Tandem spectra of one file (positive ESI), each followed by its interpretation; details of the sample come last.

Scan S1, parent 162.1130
162.112 -> I=999 "C7H16NO3+ (precursor)"
103.039 -> I=713 "C4H7O3+"
102.092 -> I=701 "C5H12NO+"
85.029 -> I=370 "C4H5O2+"
What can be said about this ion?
Ion formula C7H16NO3+; adduct and structure open. (p = 1.00). Eluted at 0.3 min.

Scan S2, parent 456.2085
438.200 -> I=97 "C18H32NO11+"
277.147 -> I=141
276.145 -> I=999 "C12H22NO6+"
259.138 -> I=57
258.135 -> I=457 "C12H20NO5+"
248.149 -> I=73 "C11H22NO5+"
231.140 -> I=56
230.139 -> I=415 "C11H20NO4+"
212.130 -> I=80
210.113 -> I=176 "C11H16NO3+"
161.070 -> I=59
144.102 -> I=81 "C7H14NO2+"
132.103 -> I=105 "C6H14NO2+"
What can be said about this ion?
C18H34NO12+; most likely C18H33NO12 as [M+H]+. No structure assigned. (p = 0.98). Eluted at 0.4 min.
Candidates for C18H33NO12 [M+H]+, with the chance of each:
  CC(C)CC(NCC1(O)OCC(O)C(OC2OC(CO)C(O)C(O)C2O)C1O)C(=O)O (0.23)
  CC(C)CC(NCC1(O)OC(CO)C(OC2OC(CO)C(O)C(O)C2O)C1O)C(=O)O (0.13)
  other (0.64)

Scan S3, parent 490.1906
473.181 -> I=53
472.178 -> I=93
311.137 -> I=118 "C15H21NO6+•"
310.129 -> I=999 "C15H20NO6+"
293.126 -> I=50
292.119 -> I=342 "C15H18NO5+"
282.134 -> I=44 "C14H20NO5+"
264.123 -> I=277 "C14H18NO4+"
261.030 -> I=52
246.110 -> I=92
244.096 -> I=170
178.088 -> I=135
166.087 -> I=161 "C9H12NO2+"
163.062 -> I=44
145.051 -> I=76 "C6H9O4+"
132.080 -> I=101
127.039 -> I=89 "C6H7O3+"
120.080 -> I=81
Which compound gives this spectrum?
C21H32NO12+; most likely C21H31NO12 as [M+H]+. No structure assigned. Likely class: Carboxylic acids and derivatives. (p = 0.98). Eluted at 0.5 min.
Candidates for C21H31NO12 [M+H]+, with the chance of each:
  O=C(O)C(Cc1ccccc1)NCC1(O)OCC(O)C(OC2OC(CO)C(O)C(O)C2O)C1O (0.24)
  O=C(O)C(Cc1ccccc1)NCC1(O)OC(CO)C(OC2OC(CO)C(O)C(O)C2O)C1O (in silico) (0.06)
  other (0.70)

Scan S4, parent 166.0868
121.085 -> I=122
120.081 -> I=999 "C8H10N+ phenylalanine immonium"
119.073 -> I=41
105.046 -> I=172
104.058 -> I=50
103.055 -> I=760 "C8H7+"
95.049 -> I=49 "C6H7O+"
93.069 -> I=94 "C7H9+"
79.055 -> I=56 "C6H7+"
77.039 -> I=61
Best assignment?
C9H11NO2, seen as [M+H]+. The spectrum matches Phenylalanine, NC(Cc1ccccc1)C(=O)O (MSI level 2). (Organic acids and derivatives / Carboxylic acids and derivatives). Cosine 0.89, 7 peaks. Possibly an in-source product of S3. Eluted at 0.6 min.

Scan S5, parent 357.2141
357.215 -> I=88 "C16H29N4O5+ (precursor)"
258.146 -> I=95 "C11H20N3O4+"
246.181 -> I=51 "C11H24N3O3+"
240.135 -> I=198 "C11H18N3O3+"
223.111 -> I=50
222.124 -> I=62 "C11H16N3O2+"
130.106 -> I=47
129.103 -> I=999 "C6H13N2O+"
84.081 -> I=180 "C5H10N+"
Identity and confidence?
Ion formula C16H29N4O5+; adduct and structure open. (p = 0.97). Eluted at 0.7 min.
Candidates, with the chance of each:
  Glu-Lys-Val, CC(C)C(NC(=O)C(CCCCN)NC(=O)C(N)CCC(=O)O)C(=O)O as [M+H-H2O]+ (0.17)
  CC(C)C(NC(=O)C(CCCCN)NC(=O)C1CCC(=O)N1)C(=O)O as [M+H]+ (in silico) (0.11)
  other (0.72)

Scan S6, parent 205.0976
188.071 -> I=183 "C11H10NO2+"
170.060 -> I=127 "C11H8NO+"
160.077 -> I=55
159.092 -> I=130 "C10H11N2+ tryptophan immonium"
155.060 -> I=41
147.066 -> I=87
146.060 -> I=999 "C9H8NO+"
144.080 -> I=453 "C10H10N+"
143.073 -> I=454 "C10H9N+•"
142.065 -> I=207 "C10H8N+"
133.084 -> I=43
132.081 -> I=284 "C9H10N+"
130.066 -> I=155 "C9H8N+ indolylmethyl (quinolinium)"
119.068 -> I=62
118.065 -> I=830 "C8H8N+"
117.057 -> I=105 "C8H7N+•"
115.054 -> I=147 "C9H7+"
91.053 -> I=46
Annotation?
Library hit: Tryptophan; C11H12N2O2; [M+H]+; NC(Cc1c[nH]c2ccccc12)C(=O)O. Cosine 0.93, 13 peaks. Eluted at 0.9 min.

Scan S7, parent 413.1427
281.100 -> I=315 "C10H13N6O4+"
163.041 -> I=46
162.041 -> I=668
137.063 -> I=111
136.062 -> I=999 "C5H6N5+ protonated adenine"
Best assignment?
[M+H]+, C15H20N6O8, OC(=O)C(NC(=O)Nc1ncnc2c1ncn2C1OC(CO)C(O)C1O)C(C)O, N6-Threonylcarbamoyladenosine [level 2]. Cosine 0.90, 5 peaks. Eluted at 2.2 min.

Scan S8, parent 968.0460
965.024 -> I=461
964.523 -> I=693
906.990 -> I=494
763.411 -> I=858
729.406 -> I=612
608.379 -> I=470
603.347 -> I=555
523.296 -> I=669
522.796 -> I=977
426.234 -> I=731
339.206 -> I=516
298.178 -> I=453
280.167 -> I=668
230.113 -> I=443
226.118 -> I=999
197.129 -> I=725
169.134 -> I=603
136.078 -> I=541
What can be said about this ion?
No annotation. Eluted at 4.4 min.

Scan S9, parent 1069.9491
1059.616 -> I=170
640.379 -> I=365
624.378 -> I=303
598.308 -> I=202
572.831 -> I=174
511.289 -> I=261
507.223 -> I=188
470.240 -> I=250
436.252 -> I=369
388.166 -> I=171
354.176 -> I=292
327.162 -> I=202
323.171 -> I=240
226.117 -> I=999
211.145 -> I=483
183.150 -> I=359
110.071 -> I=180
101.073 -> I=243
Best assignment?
Unassigned. Eluted at 5.3 min.

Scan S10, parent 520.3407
520.340 -> I=201 "C26H51NO7P+ (precursor)"
337.274 -> I=57 "C21H37O3+"
185.076 -> I=54
184.074 -> I=999 "C5H15NO4P+"
125.001 -> I=77 "C2H6O4P+"
104.107 -> I=196 "C5H14NO+"
Identity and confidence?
Level 3: LPC 18:2 | C26H50NO7P | [M+H]+. Eluted at 6.3 min.

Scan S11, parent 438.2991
438.296 -> I=95 "C21H45NO6P+ (precursor)"
420.290 -> I=57
364.260 -> I=78
285.298 -> I=53
284.296 -> I=174 "C18H38NO+"
267.290 -> I=183
266.285 -> I=999 "C18H36N+"
155.012 -> I=89
Annotation?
C21H45NO6P+; most likely C21H44NO6P as [M+H]+. No structure assigned. Likely class: Glycerophospholipids. (p = 0.98). Eluted at 6.7 min.

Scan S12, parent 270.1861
215.160 -> I=125
214.160 -> I=999 "C15H20N+"
212.145 -> I=53 "C15H18N+"
186.128 -> I=134 "C13H16N+"
185.121 -> I=50
184.112 -> I=83 "C13H14N+"
173.117 -> I=69
172.112 -> I=325 "C12H14N+"
144.080 -> I=157 "C10H10N+"
What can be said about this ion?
C18H24NO+; most likely C18H23NO as [M+H]+. No structure assigned. (p = 0.90). Eluted at 7.1 min.

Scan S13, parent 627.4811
625.034 -> I=74
624.033 -> I=452
542.015 -> I=43
326.240 -> I=211
325.236 -> I=999 "C17H34NaO4+"
322.231 -> I=43
What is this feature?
Ion formula C34H68NaO8+; adduct and structure open. (p = 0.93). Eluted at 7.1 min.

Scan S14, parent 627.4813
326.239 -> I=189
325.236 -> I=999 "C17H34NaO4+"
322.729 -> I=72
322.227 -> I=180
Annotation?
Ion formula C34H68NaO8+; adduct and structure open. (p = 0.99). Eluted at 7.2 min.

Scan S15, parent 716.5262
578.525 -> I=62
577.514 -> I=126
576.507 -> I=398
575.505 -> I=999 "C37H67O4+"
313.278 -> I=56
263.240 -> I=80
184.074 -> I=75 "C5H15NO4P+"
Which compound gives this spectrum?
Ion formula C39H75NO8P+; adduct and structure open. Likely class: Glycerophospholipids. (p = 1.00). Eluted at 9.0 min.

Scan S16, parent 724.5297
721.502 -> I=68
667.492 -> I=106
666.483 -> I=290
583.508 -> I=122 "C39H67O3+"
543.494 -> I=101
542.489 -> I=243
438.293 -> I=62
365.269 -> I=62 "C22H37O4+"
364.262 -> I=273 "C18H39NO4P+"
362.280 -> I=395
361.275 -> I=999 "C23H37O3+"
279.265 -> I=128
266.286 -> I=84
203.176 -> I=135
184.074 -> I=914 "C5H15NO4P+"
146.981 -> I=95
121.110 -> I=61
93.070 -> I=61 "C7H9+"
Best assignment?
Ion formula C41H75NO7P+; adduct and structure open. Likely class: Glycerophospholipids. (p = 0.99). Eluted at 9.1 min.

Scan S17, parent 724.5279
666.479 -> I=120
584.516 -> I=56 "C35H71NO3P+"
583.511 -> I=96 "C39H67O3+"
543.497 -> I=47
542.494 -> I=129 "C36H64NO2+"
438.300 -> I=48 "C21H45NO6P+"
365.264 -> I=63
364.260 -> I=218 "C18H39NO4P+"
362.278 -> I=326
361.275 -> I=999 "C23H37O3+"
330.280 -> I=55 "C22H36NO+"
279.270 -> I=144 "C19H35O+"
269.231 -> I=52
266.285 -> I=91 "C18H36N+"
203.181 -> I=135
184.074 -> I=459 "C5H15NO4P+"
133.101 -> I=106 "C10H13+"
121.101 -> I=68 "C9H13+"
Annotation?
Ion formula C41H75NO7P+; adduct and structure open. (p = 0.99). Eluted at 9.1 min.

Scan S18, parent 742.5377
703.466 -> I=87
605.484 -> I=45
604.537 -> I=220
603.531 -> I=484
602.526 -> I=363
601.520 -> I=999 "C39H69O4+"
337.278 -> I=50
306.280 -> I=51 "C20H36NO+"
267.270 -> I=45
265.253 -> I=76 "C18H33O+"
263.240 -> I=49
184.075 -> I=224
164.006 -> I=60
95.087 -> I=76 "C7H11+"
Which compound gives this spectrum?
Ion formula C41H77NO8P+; adduct and structure open. Likely class: Glycerophospholipids. (p = 0.99). Eluted at 9.1 min.

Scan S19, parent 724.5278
584.513 -> I=62
583.510 -> I=96 "C39H67O3+"
364.261 -> I=193 "C18H39NO4P+"
362.278 -> I=252
361.275 -> I=999 "C23H37O3+"
330.279 -> I=43 "C22H36NO+"
279.269 -> I=152 "C19H35O+"
269.228 -> I=49
266.284 -> I=114 "C18H36N+"
203.179 -> I=94 "C15H23+"
184.074 -> I=168 "C5H15NO4P+"
133.101 -> I=77 "C10H13+"
121.101 -> I=67 "C9H13+"
105.071 -> I=45
Best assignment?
Ion formula C41H75NO7P+; adduct and structure open. Likely class: Glycerophospholipids. (p = 1.00). Eluted at 9.1 min.

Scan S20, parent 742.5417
704.475 -> I=41
703.470 -> I=80
604.536 -> I=134
603.533 -> I=313
602.524 -> I=478
601.519 -> I=999 "C39H69O4+"
306.280 -> I=82 "C20H36NO+"
265.253 -> I=65 "C18H33O+"
184.075 -> I=95 "C12H10NO+"
121.102 -> I=46 "C9H13+"
120.967 -> I=40
Which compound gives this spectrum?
Ion formula C41H77NO8P+; adduct and structure open. Likely class: Glycerophospholipids. (p = 0.99). Eluted at 9.1 min.

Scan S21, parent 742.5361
703.474 -> I=68
605.549 -> I=86 "C39H73O4+"
605.499 -> I=57
604.537 -> I=183
603.531 -> I=310
602.526 -> I=394 "C39H70O4+•"
601.518 -> I=999 "C39H69O4+"
339.291 -> I=51 "C21H39O3+"
337.276 -> I=50 "C21H37O3+"
306.280 -> I=43 "C20H36NO+"
265.252 -> I=90 "C18H33O+"
263.241 -> I=54
184.074 -> I=113 "C5H15NO4P+"
Annotation?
Ion formula C41H77NO8P+; adduct and structure open. Likely class: Glycerophospholipids. (p = 0.99). Eluted at 9.4 min.

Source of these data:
Species: Homo sapiens
Instrument: maXis
Preparation in this study: Milk extracted with ethanol; C18 reversed-phase UPLC on a Bruker maXis Impact, positive mode LC-MS/MS.
Study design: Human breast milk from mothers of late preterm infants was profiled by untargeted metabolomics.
Sample metadata: extract: ethanol; method: C18 RP-UPLC, positive mode, Bruker maXis Impact; clinical group: healthy; material: breast milk
Tags: SEED, untargeted metabolomics, human breast milk
